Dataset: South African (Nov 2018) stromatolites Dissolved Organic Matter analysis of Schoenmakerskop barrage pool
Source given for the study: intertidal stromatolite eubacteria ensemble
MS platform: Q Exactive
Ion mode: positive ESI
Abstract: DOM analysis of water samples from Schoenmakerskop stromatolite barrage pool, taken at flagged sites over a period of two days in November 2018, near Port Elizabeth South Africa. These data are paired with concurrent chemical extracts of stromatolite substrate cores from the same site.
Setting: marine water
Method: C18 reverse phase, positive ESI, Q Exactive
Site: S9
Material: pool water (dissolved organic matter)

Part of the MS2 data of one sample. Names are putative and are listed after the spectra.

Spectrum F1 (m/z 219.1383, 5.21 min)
81.0701:2 91.0542:2 101.0599:3 105.0698:2 107.0856:2 119.0858:2 121.0648:5[C8H9O+ (C6H10O lost)] 131.0856:5[C10H11+ (C4H8O2 lost)] 135.0442:4 135.0804:4 145.1013:4 149.0598:5[C9H9O2+ (C5H10 lost)] 149.0962:6[C10H13O+ (C4H6O lost)] 159.0809:6[C11H11O+ (C3H8O lost)] 159.1171:5[C12H15+ (C2H4O2 lost)] 163.0754:16[C10H11O2+ (C4H8 lost)] 164.0833:26[C10H12O2+•] 173.0960:3 173.1328:3 177.0911:100[C11H13O2+ (C3H6 lost)] 187.0252:3 191.1064:9[C12H15O2+ (C2H4 lost)] 219.1379:57[C14H19O2+ (precursor)]
Spectrum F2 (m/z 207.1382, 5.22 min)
81.0700:3 85.0286:100[C4H5O2+] 119.0855:3 123.1168:41[C9H15+ (C4H4O2 lost)] 147.0804:4 149.0962:2 151.0754:6[C9H11O2+ (C4H8 lost)] 161.0962:3 189.1274:23[C13H17O+ (H2O lost)] 207.1377:37[C13H19O2+ (precursor)]
Spectrum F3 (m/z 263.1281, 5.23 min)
83.0857:23[C6H11+] 93.0700:9[C7H9+] 95.0492:8[C6H7O+] 105.0701:6[C8H9+] 107.0856:12[C8H11+] 109.1012:7[C8H13+] 111.0442:7[C6H7O2+] 111.0805:38[C7H11O+] 119.0857:9[C9H11+] 125.0963:6[C8H13O+] 131.0856:7[C10H11+] 133.1012:7[C10H13+] 135.0804:6[C9H11O+] 137.0234:63[C7H5O3+] 143.0855:6[C11H11+] 147.0806:7[C10H11O+] 151.0754:7[C9H11O2+] 153.0910:15[C9H13O2+] 157.1013:7[C12H13+] 159.0804:7[C11H11O+] 161.0961:12[C11H13O+] 175.1117:11[C12H15O+ (C3H4O3 lost)] 177.0908:6[C11H13O2+ (C4H6O2 lost)] 179.1066:9[C11H15O2+ (C4H4O2 lost)] 185.0961:6[C13H13O+ (C2H6O3 lost)] 199.1115:8[C14H15O+ (CH2O2 + H2O lost)] 203.1061:24[C13H15O2+ (C2H4O2 lost)] 205.0857:19[C12H13O3+ (C3H6O lost)] 217.1216:12[C14H17O2+ (CH2O2 lost)] 220.0971:39 221.1174:79[C13H17O3+ (C2H2O lost)] 227.1064:6[C15H15O2+ (2 H2O lost)] 231.1160:6 245.0927:7 245.1184:14 263.1265:100[C15H19O4+ (precursor)]
Spectrum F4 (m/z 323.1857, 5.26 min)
85.0286:36[C4H5O2+] 97.0648:2 109.0649:2 109.1012:3 111.0441:5[C6H7O2+] 119.0856:2 123.0804:5[C8H11O+] 125.0597:3 131.0856:2 137.0598:3 137.0961:3 147.0806:3 149.0962:3 151.0755:31[C9H11O2+] 153.0547:7[C8H9O3+] 161.0961:3 163.0756:3 165.0911:29[C10H13O2+] 171.1169:3 189.0912:5[C12H13O2+] 189.1274:23[C13H17O+] 191.0702:4[C11H11O3+] 203.1065:3 203.1432:12[C14H19O+] 205.0857:3 207.1381:65[C13H19O2+] 221.1537:22[C14H21O2+] 227.1432:4 229.1224:6[C15H17O2+ (C3H10O3 lost)] 231.1016:12 245.1529:3 247.1330:27[C15H19O3+ (C3H8O2 lost)] 249.1122:9[C14H17O4+ (C4H10O lost)] 269.1534:3 287.1639:14[C18H23O3+ (2 H2O lost)] 305.1749:100[C18H25O4+ (H2O lost)]
Spectrum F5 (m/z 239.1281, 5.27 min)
83.0494:20[C5H7O+] 85.0286:29[C4H5O2+] 93.0700:14[C7H9+] 95.0492:11[C6H7O+] 95.0856:12[C7H11+] 97.0649:10[C6H9O+] 105.0700:14[C8H9+] 107.0856:15[C8H11+] 109.0649:14[C7H9O+] 109.1013:34[C8H13+] 111.0805:11[C7H11O+] 113.0598:38[C6H9O2+] 119.0856:13[C9H11+] 123.0805:21[C8H11O+] 125.0597:12[C7H9O2+] 125.0961:14[C8H13O+] 133.1012:20[C10H13+] 135.0805:14[C9H11O+] 137.0598:24[C8H9O2+] 137.0962:39[C9H13O+] 139.0755:22[C8H11O2+] 151.1119:19[C10H15O+ (C3H4O3 lost)] 153.0911:15[C9H13O2+ (C4H6O2 lost)] 155.0704:27[C8H11O3+ (C5H8O lost)] 161.0962:100[C11H13O+ (C2H6O3 lost)] 163.0754:13[C10H11O2+ (C3H8O2 lost)] 165.0547:17[C9H9O3+ (C4H10O lost)] 175.1118:24[C12H15O+ (CH2O2 + H2O lost)] 179.0705:14[C10H11O3+ (C3H8O lost)] 179.1066:31[C11H15O2+ (C2H4O2 lost)] 181.0859:12[C10H13O3+ (C3H6O lost)] 183.0652:16[C9H11O4+ (C4H8 lost)] 193.1224:30[C12H17O2+ (CH2O2 lost)] 203.1066:71[C13H15O2+ (2 H2O lost)] 221.1174:92[C13H17O3+ (H2O lost)] 239.1275:59[C13H19O4+ (precursor)]
Spectrum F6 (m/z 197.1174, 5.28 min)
79.0544:4[C6H7+] 81.0701:5[C6H9+] 91.0543:6[C7H7+] 93.0700:12[C7H9+] 95.0492:13[C6H7O+] 95.0856:5[C7H11+] 97.0648:2 105.0700:9[C8H9+ (C3H8O3 lost)] 107.0856:33[C8H11+ (C3H6O3 lost)] 109.0648:8[C7H9O+ (C4H8O2 lost)] 109.1013:18[C8H13+ (C3H4O3 lost)] 111.0805:3 119.0857:7[C9H11+ (C2H6O3 lost)] 121.0649:4[C8H9O+ (C3H8O2 lost)] 123.0441:4[C7H7O2+ (C4H10O lost)] 123.0804:5[C8H11O+ (C3H6O2 lost)] 123.1168:4[C9H15+ (C2H2O3 lost)] 125.0961:4 133.1012:31[C10H13+ (CH2O2 + H2O lost)] 135.1168:43[C10H15+ (CH2O3 lost)] 137.0598:18[C8H9O2+ (C3H8O lost)] 137.0961:18[C9H13O+ (C2H4O2 lost)] 139.0753:5 141.0549:5 151.0756:6[C9H11O2+ (C2H6O lost)] 151.1118:13[C10H15O+ (CH2O2 lost)] 153.0911:2 155.1067:20 161.0962:25[C11H13O+ (2 H2O lost)] 165.0547:2 165.0912:2 169.0413:3 179.0741:3 179.1067:100[C11H15O2+ (H2O lost)] 197.1172:85[C11H17O3+ (precursor)]
Spectrum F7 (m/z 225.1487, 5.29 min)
81.0701:10[C6H9+] 83.0493:9[C5H7O+] 83.0857:10[C6H11+] 85.0286:13[C4H5O2+] 95.0856:11[C7H11+] 97.0649:18[C6H9O+] 99.0441:100[C5H7O2+] 105.0699:10[C8H9+] 107.0856:39[C8H11+] 109.0649:36[C7H9O+] 109.1013:10[C8H13+] 119.0856:11[C9H11+] 121.1012:28[C9H13+] 123.0805:55[C8H11O+] 123.1168:22[C9H15+] 125.0598:9[C7H9O2+] 125.0962:12[C8H13O+] 127.0755:7[C7H11O2+ (C6H10O lost)] 137.0961:11[C9H13O+ (C4H8O2 lost)] 137.1324:8[C10H17+ (C3H4O3 lost)] 139.1117:9[C9H15O+ (C4H6O2 lost)] 147.0805:8[C10H11O+ (C3H10O2 lost)] 147.1169:13[C11H15+ (C2H6O3 lost)] 149.0962:26[C10H13O+ (C3H8O2 lost)] 151.0755:10[C9H11O2+ (C4H10O lost)] 161.1327:8[C12H17+ (CH2O2 + H2O lost)] 165.0910:12[C10H13O2+ (C3H8O lost)] 165.1275:19[C11H17O+ (C2H4O2 lost)] 167.1067:39[C10H15O2+ (C3H6O lost)] 179.1068:10[C11H15O2+ (C2H6O lost)] 179.1430:10[C12H19O+ (CH2O2 lost)] 183.1380:45[C11H19O2+ (C2H2O lost)] 189.1275:15[C13H17O+ (2 H2O lost)] 207.1024:8 207.1380:29[C13H19O2+ (H2O lost)] 225.1483:32[C13H21O3+ (precursor)]
Spectrum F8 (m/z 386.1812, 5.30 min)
109.0649:12[C7H9O+] 145.1012:12[C11H13+] 149.0963:11[C10H13O+] 157.1012:11[C12H13+] 189.0913:11[C12H13O2+] 199.1110:11[C14H15O+] 203.1067:16[C13H15O2+] 217.0857:11 217.1223:17[C14H17O2+] 231.1020:14 231.1378:12[C15H19O2+] 233.1171:11[C14H17O3+] 241.1233:13[C16H17O2+] 245.1176:21[C15H17O3+] 249.1120:12[C14H17O4+] 259.1334:25[C16H19O3+] 263.1280:17[C15H19O4+] 273.1124:19[C16H17O4+] 277.1438:23[C16H21O4+] 287.1282:36[C17H19O4+ (CH9NO4 lost)] 287.1643:14 291.1232:29[C16H19O5+ (C2H9NO3 lost)] 305.1387:56[C17H21O5+ (CH7NO3 lost)] 305.1750:15 309.1342:15[C16H21O6+ (C2H7NO2 lost)] 315.1230:19[C18H19O5+ (H9NO3 lost)] 315.1598:15 319.1181:15[C17H19O6+ (CH9NO2 lost)] 323.1497:43[C17H23O6+ (CH5NO2 lost)] 333.1338:55[C18H21O6+ (2 H2O + NH3 lost)] 333.1703:27 337.1288:25[C17H21O7+ (CH7NO lost)] 351.1076:11 351.1442:100[C18H23O7+ (H2O + NH3 lost)] 351.1812:23 369.1547:56[C18H25O8+ (NH3 lost)]
Spectrum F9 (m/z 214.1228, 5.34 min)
94.0652:2[C6H8N+] 107.0855:1[C8H11+] 108.0808:1 109.0648:1 122.0965:1[C8H12N+ (C6H4O lost)] 123.0806:1 124.0757:5[C7H10NO+ (C7H6 lost)] 126.0917:1 150.0911:6[C9H12NO+ (C5H4 lost)] 154.1602:1 157.0891:1 158.0963:1[C11H12N+ (C3H4O lost)] 172.1597:1 179.1069:1 182.0905:1 182.1177:10 185.0835:2 186.0914:24[C12H12NO+ (C2H4 lost)] 196.1054:1 196.1811:1 197.1171:2 214.1227:100[C14H16NO+ (precursor)]
Spectrum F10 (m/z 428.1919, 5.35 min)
95.0492:15[C6H7O+] 109.0649:18[C7H9O+] 135.0804:30[C9H11O+] 173.0959:17[C12H13O+] 179.0704:16[C10H11O3+] 215.1067:15[C14H15O2+] 227.1076:15[C15H15O2+] 229.1223:18[C15H17O2+] 241.1231:17 259.1329:17[C16H19O3+] 269.1171:19[C17H17O3+] 273.1124:21 283.1328:21[C18H19O3+] 287.1277:28[C17H19O4+] 301.1433:35[C18H21O4+] 305.1382:19[C17H21O5+] 311.1279:16[C19H19O4+] 315.1229:32[C18H19O5+] 319.1544:24[C18H23O5+] 329.1381:39[C19H21O5+ (CH9NO4 lost)] 329.1752:17 333.1333:38[C18H21O6+ (C2H9NO3 lost)] 347.1490:57[C19H23O6+ (CH7NO3 lost)] 351.1441:25[C18H23O7+ (C2H7NO2 lost)] 357.1323:22[C20H21O6+ (H9NO3 lost)] 357.1685:16 361.1284:20[C19H21O7+ (CH9NO2 lost)] 365.1216:16 365.1599:45[C19H25O7+ (CH5NO2 lost)] 375.1437:66[C20H23O7+ (2 H2O + NH3 lost)] 375.1821:23 379.1388:23[C19H23O8+ (CH7NO lost)] 393.1539:100[C20H25O8+ (H2O + NH3 lost)] 393.1924:15 411.1660:47[C20H27O9+ (NH3 lost)] 428.1872:15[C20H30NO9+ (precursor)]
Spectrum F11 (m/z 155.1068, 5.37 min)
79.0545:6[C6H7+ (C3H8O2 lost)] 81.0336:3 81.0701:25[C6H9+ (C3H6O2 lost)] 83.0493:2 83.0857:2 85.0286:3 85.0650:7[C5H9O+ (C4H6O lost)] 85.1013:16[C6H13+ (C3H2O2 lost)] 90.9478:3 91.0544:5[C7H7+ (C2H8O2 lost)] 93.0700:6[C7H9+ (C2H6O2 lost)] 95.0492:30[C6H7O+ (C3H8O lost)] 95.0856:42[C7H11+ (C2H4O2 lost)] 97.0649:30[C6H9O+ (C3H6O lost)] 98.9843:28 99.0442:4[C5H7O2+ (C4H8 lost)] 107.0855:3 109.0649:25[C7H9O+ (C2H6O lost)] 109.1013:88[C8H13+ (CH2O2 lost)] 111.0804:7[C7H11O+ (C2H4O lost)] 113.0599:5[C6H9O2+ (C3H6 lost)] 113.0961:31[C7H13O+ (C2H2O lost)] 113.9638:12 119.0856:7[C9H11+ (2 H2O lost)] 123.0439:5 123.0804:5[C8H11O+ (CH4O lost)] 127.0154:2 127.0753:5[C7H11O2+ (C2H4 lost)] 127.1117:2 131.0493:2 131.9743:6 137.0234:4 137.0596:8 137.0963:10[C9H13O+ (H2O lost)] 155.1067:100[C9H15O2+ (precursor)]
Spectrum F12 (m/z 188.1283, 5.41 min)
81.0701:2 83.0857:6[C6H11+] 84.0445:1 86.0965:4[C5H12N+] 87.0553:2 88.1122:26[C5H14N+] 95.0856:2 97.1014:3[C7H13+ (C2H5NO3 lost)] 100.0396:3[C4H6NO2+ (C5H12O lost)] 101.0234:7[C4H5O3+ (C5H13N lost)] 105.0701:2 114.0914:9[C6H12NO+ (C3H6O2 lost)] 114.1278:16[C7H16N+ (C2H2O3 lost)] 118.0500:8[C4H8NO3+ (C5H10 lost)] 119.0340:12 128.0706:1 128.1071:1 132.1021:2 133.1015:1 146.0807:1 146.1176:1 146.1542:1 156.1021:27[C8H14NO2+ (CH4O lost)] 156.1495:7 160.0755:2 170.0603:6 170.1178:2[C9H16NO2+ (H2O lost)] 170.1539:2 171.1013:1 171.1492:10 174.1126:49[C8H16NO3+ (CH2 lost)] 188.1283:100[C9H18NO3+ (precursor)]
Spectrum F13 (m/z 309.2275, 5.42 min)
81.0700:3 99.0805:6[C6H11O+] 105.0699:3 109.0650:3 115.0754:4 117.0911:100[C6H13O2+] 119.0856:4 133.1013:3 135.0804:3 145.1010:3 147.0805:4 151.0754:5[C9H11O2+] 157.1013:4 159.1170:3 171.1169:4 175.0755:4 175.1120:4 175.1331:18[C9H19O3+] 189.0905:4 193.1436:3 199.1119:4 203.0696:4 203.1065:6 207.1012:4 217.1222:5 221.0810:4 231.1014:5 245.1167:6 249.0331:7 249.1113:5 263.1285:6 263.1648:6 273.1129:4 277.1452:6 291.1237:8 291.1602:5
Spectrum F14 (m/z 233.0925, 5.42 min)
87.0442:12[C4H7O2+] 91.0543:1 105.0700:1 109.1013:1 117.0699:1 119.0858:1 131.0856:1 145.1014:1 147.0554:38[C8H7N2O+ (C4H6O2 lost)] 159.0808:1 159.1170:2 161.0712:5[C9H9N2O+ (C3H4O2 lost)] 173.0962:2 173.1328:1 187.1121:2 191.1049:1 201.0676:4 215.0823:17[C12H11N2O2+ (H2O lost)] 215.1064:1 233.0925:100[C12H13N2O3+ (precursor)]
Spectrum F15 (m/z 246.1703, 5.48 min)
98.0601:54[C5H8NO+] 99.0441:34[C5H7O2+] 99.0804:10[C6H11O+] 113.0597:4[C6H9O2+] 116.0706:71[C5H10NO2+] 117.0546:2 130.0863:49[C6H12NO2+] 131.0703:15[C6H11O3+] 148.0968:51[C6H14NO3+ (C6H10O lost)] 196.1332:43[C11H18NO2+ (CH6O2 lost)] 214.1438:59[C11H20NO3+ (CH4O lost)] 228.1596:100[C12H22NO3+ (H2O lost)] 246.1678:9[C12H24NO4+ (precursor)]
Spectrum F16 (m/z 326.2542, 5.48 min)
99.0805:4[C6H11O+] 101.0961:2 115.0755:5[C6H11O2+] 117.0911:100[C6H13O2+] 175.1330:30[C9H19O3+] 182.1540:3 193.1434:6[C9H21O4+] 233.1748:6[C12H25O4+ (C3H11NO2 lost)] 245.1176:3 251.1853:3 263.1279:4 291.1229:6 291.1590:2 309.1335:8 309.2273:41[C15H33O6+ (NH3 lost)]
Spectrum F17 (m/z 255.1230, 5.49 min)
83.0493:6[C5H7O+] 93.0700:5[C7H9+] 95.0492:6[C6H7O+] 95.0856:5[C7H11+] 97.0648:5[C6H9O+] 101.0234:5[C4H5O3+] 107.0856:18[C8H11+] 109.0648:7[C7H9O+] 111.0442:6[C6H7O2+] 121.0648:5[C8H9O+] 121.1012:7[C9H13+] 123.0805:5[C8H11O+] 125.0598:9[C7H9O2+] 125.0961:25[C8H13O+] 135.0442:5[C8H7O2+] 135.0804:9[C9H11O+] 137.0961:6[C9H13O+] 149.0962:12[C10H13O+] 153.0547:100[C8H9O3+] 153.0908:20[C9H13O2+] 155.0704:6[C8H11O3+] 163.1116:6[C11H15O+ (C2H4O4 lost)] 165.0911:9[C10H13O2+ (C3H6O3 lost)] 167.1066:7[C10H15O2+ (C3H4O3 lost)] 171.0651:12[C8H11O4+ (C5H8O lost)] 177.0911:17[C11H13O2+ (C2H6O3 lost)] 191.1066:10[C12H15O2+ (CH2O2 + H2O lost)] 195.0653:6[C10H11O4+ (C3H8O lost)] 195.1015:22[C11H15O3+ (C2H4O2 lost)] 209.1174:7[C12H17O3+ (CH2O2 lost)] 213.0760:72[C10H13O5+ (C3H6 lost)] 213.1111:28 219.1020:9[C13H15O3+ (2 H2O lost)] 223.0977:8 237.1120:13[C13H17O4+ (H2O lost)] 255.1217:13[C13H19O5+ (precursor)]
Spectrum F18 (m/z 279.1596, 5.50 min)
99.0441:10[C5H7O2+] 107.0856:7[C8H11+] 109.0649:11[C7H9O+] 119.0856:8[C9H11+] 133.1011:7[C10H13+] 135.0805:6[C9H11O+] 137.0598:45[C8H9O2+] 145.1012:7[C11H13+] 149.0961:7[C10H13O+] 157.1012:6[C12H13+] 159.0807:8[C11H11O+] 159.1169:9[C12H15+] 161.0962:9[C11H13O+] 163.0754:11[C10H11O2+] 173.0960:9[C12H13O+] 175.1118:29[C12H15O+] 177.0911:13[C11H13O2+] 187.1118:7[C13H15O+ (C3H8O3 lost)] 191.1065:7[C12H15O2+ (C4H8O2 lost)] 193.1223:26[C12H17O2+ (C4H6O2 lost)] 195.1015:13[C11H15O3+ (C5H8O lost)] 201.1274:9[C14H17O+ (C2H6O3 lost)] 203.1065:7[C13H15O2+ (C3H8O2 lost)] 205.0857:11[C12H13O3+ (C4H10O lost)] 215.1067:6[C14H15O2+ (C2H8O2 lost)] 219.1000:6 219.1372:11[C14H19O2+ (C2H4O2 lost)] 221.1172:9[C13H17O3+ (C3H6O lost)] 223.0966:12[C12H15O4+ (C4H8 lost)] 233.1157:8 233.1532:12[C15H21O2+ (CH2O2 lost)] 243.1382:8[C16H19O2+ (2 H2O lost)] 251.1644:9[C15H23O3+ (CO lost)] 261.1129:8 261.1490:13[C16H21O3+ (H2O lost)] 279.1598:100[C16H23O4+ (precursor)]

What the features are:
F1 (219.1383): Composition C14H19O2+; not identified further.
Possible structures for C14H18O2 [M+H]+ (probability): 2,2,7,7-tetramethyl-3,6-dihydrofuro[3,2-g][1]benzofuran, CC1(C)Cc2ccc3c(c2O1)OC(C)(C)C3 (6%) | 3,8-dimethyl-2,3,4,7,8,9-hexahydropyrano[2,3-g]chromene, CC1COc2cc3c(cc2C1)OCC(C)C3 (5%) | 2,2-dimethyl-7-(2-methylprop-2-enoxy)-3H-1-benzofuran, C=C(C)COc1cccc2c1OC(C)(C)C2 (4%) | not listed (85%)
F2 (207.1382): Composition C13H19O2+; not identified further.
F3 (263.1281): Composition C15H19O4+; not identified further.
F4 (323.1857): Composition C18H27O5+; not identified further.
F5 (239.1281): C13H19O4+; most likely C13H18O4 as [M+H]+. No structure assigned.
F6 (197.1174): Neutral formula C11H16O3 ([M+H]+); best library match Loliolide, SMILES CC1(C)CC(O)CC2(C)OC(=O)C=C12.
F7 (225.1487): Composition C13H21O3+; not identified further.
F8 (386.1812): C18H28NO8+; most likely C18H24O8 as [M+NH4]+. No structure assigned.
F9 (214.1228): Composition C14H16NO+; not identified further.
F10 (428.1919): C20H30NO9+; most likely C20H26O9 as [M+NH4]+. No structure assigned.
F11 (155.1068): Composition C9H15O2+; not identified further.
F12 (188.1283): C9H18NO3+; most likely C9H17NO3 as [M+H]+. No structure assigned.
F13 (309.2275): C15H33O6+; most likely C15H32O6 as [M+H]+. No structure assigned.
F14 (233.0925): C12H13N2O3+; most likely C12H12N2O3 as [M+H]+. No structure assigned.
F15 (246.1703): Composition C12H24NO4+; not identified further.
F16 (326.2542): C15H36NO6+; most likely C15H32O6 as [M+NH4]+. No structure assigned.
F17 (255.1230): Composition C13H19O5+; not identified further.
F18 (279.1596): Formula only (level 4): ion C16H23O4+; adduct uncertain.
